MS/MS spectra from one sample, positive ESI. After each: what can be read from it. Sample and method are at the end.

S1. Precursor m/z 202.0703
strong (>30%): 167.0336 [C8H7O4+] 185.0443 [C8H9O5+]
medium (5-30%): 167.0695 125.0236 [C6H5O3+] 121.0651 167.1067 157.0491 [C7H9O4+] 133.0494 [C5H9O4+] 93.0705 [C7H9+] 107.0855 86.0970 81.0705 [C6H9+]
weak (<5%): 167.1431 139.1115 129.0178 [C5H5O4+] 81.0339 [C5H5O+] 161.0113 125.0598 [C7H9O2+] 101.0602 [C5H9O2+] 109.1013
What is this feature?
Ion formula C8H12NO5+; adduct and structure open. Eluted at 7.2 min.

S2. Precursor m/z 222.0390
strong (>30%): 149.0228 [C8H5O3+] 177.0176 [C9H5O4+]
medium (5-30%): 222.0390 [precursor] 177.0537 81.0338 [C5H5O+] 109.0283 [C6H5O2+]
weak (<5%): 195.0284 [C9H7O5+] 69.0340 [C4H5O+] 95.0494
Identity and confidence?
Best ion formula, uncertain: C10H8NO5+. Eluted at 6.9 min.

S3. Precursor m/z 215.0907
strong (>30%): 179.0697 [C10H11O3+] 109.0285 [C6H5O2+] 123.0803 [C8H11O+] 125.0230 [C6H5O3+] 197.0803 [C10H13O4+] 133.0644 [C9H9O+]
medium (5-30%): 127.1115 [C8H15O+] 135.0436 [C8H7O2+] 151.0748 [C9H11O2+] 105.0699 [C8H9+] 107.0494 [C7H7O+] 109.1011 [C8H13+] 79.0547 [C6H7+] 180.0726 153.0908 [C9H13O2+] 95.0859 [C7H11+] 71.0496 [C4H7O+] 81.0704 [C6H9+] 67.0548 [C5H7+] 121.0278 [C7H5O2+]
weak (<5%): 117.0699 [C9H9+] 95.0493 [C6H7O+]
What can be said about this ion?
Likely formula C10H14O5 ([M+H]+, ion C10H15O5+). Eluted at 7.1 min.

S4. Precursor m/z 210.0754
strong (>30%): 168.0650 [C8H10NO3+] 196.0599 [C9H10NO4+] 210.0750 [precursor]
medium (5-30%): 129.0178 [C5H5O4+] 149.0591 [C9H9O2+] 150.0542 [C8H8NO2+] 139.0024 105.0333 [C7H5O+]
weak (<5%): 59.0495 [C3H7O+] 197.0630 169.0679
Identity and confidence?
Likely formula C10H11NO4 ([M+H]+, ion C10H12NO4+). Likely class: Pyridines and derivatives. Eluted at 7.0 min.

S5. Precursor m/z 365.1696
strong (>30%): 84.0811 [C5H10N+]
medium (5-30%): 173.1280 [C8H17N2O2+] 236.0911 [C12H14NO4+] 319.1634 120.0806 [C8H10N+] 86.0967 [C5H12N+] 301.1533 [C17H21N2O3+] 365.1690 [precursor] 279.9894 218.0807 [C12H12NO3+] 72.0812 [C4H10N+]
Best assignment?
Ion formula C18H25N2O6+; adduct and structure open. Likely class: Carboxylic acids and derivatives. Eluted at 7.3 min.

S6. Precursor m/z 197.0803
strong (>30%): 179.0697 [C10H11O3+] 109.0284 [C6H5O2+] 123.0803 [C8H11O+] 197.0807 [precursor] 135.0437 [C8H7O2+] 151.0748 [C9H11O2+]
medium (5-30%): 79.0546 [C6H7+] 107.0492 [C7H7O+] 133.0643 [C9H9O+] 105.0700 [C8H9+] 95.0857 [C7H11+] 85.0287 [C4H5O2+] 69.0340 [C4H5O+] 81.0339 [C5H5O+] 81.0703 [C6H9+] 161.0589 [C10H9O2+] 151.0386 [C8H7O3+] 73.0289 [C3H5O2+] 153.0906 [C9H13O2+] 95.0493 [C6H7O+] 180.0732 97.0286 [C5H5O2+]
What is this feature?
Ion formula C10H13O4+; adduct and structure open. Eluted at 7.2 min.

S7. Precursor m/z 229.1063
strong (>30%): 169.0854 [C9H13O3+] 155.0698 [C8H11O3+]
medium (5-30%): 137.0593 [C8H9O2+] 109.0647 [C7H9O+] 151.0747 [C9H11O2+] 139.0748 [C8H11O2+] 81.0703 [C6H9+] 133.0646 [C9H9O+] 123.0801 [C8H11O+] 95.0857 [C7H11+] 170.0893 105.0700 [C8H9+]
weak (<5%): 179.0705 [C10H11O3+] 211.0960 [C11H15O4+] 149.0596 [C9H9O2+] 125.0961 [C8H13O+]
Best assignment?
Likely formula C11H16O5 ([M+H]+, ion C11H17O5+). Eluted at 7.3 min.

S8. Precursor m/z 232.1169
strong (>30%): 179.0696 [C10H11O3+] 197.0802 [C10H13O4+]
medium (5-30%): 123.0803 [C8H11O+] 133.0645 [C9H9O+] 125.0231 [C6H5O3+] 151.0752 [C9H11O2+] 153.0901 [C9H13O2+] 139.0379 [C7H7O3+] 109.0286 [C6H5O2+] 135.0806 [C9H11O+] 105.0702 [C8H9+] 180.0736 79.0547 [C6H7+] 135.0438 [C8H7O2+]
What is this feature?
Likely formula C10H14O5 ([M+NH4]+, ion C10H18NO5+). Eluted at 7.1 min.

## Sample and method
The study covers: Bacteria, Fungi
Acquired on: Q Exactive Plus
Material: building material coupon swab
Setting: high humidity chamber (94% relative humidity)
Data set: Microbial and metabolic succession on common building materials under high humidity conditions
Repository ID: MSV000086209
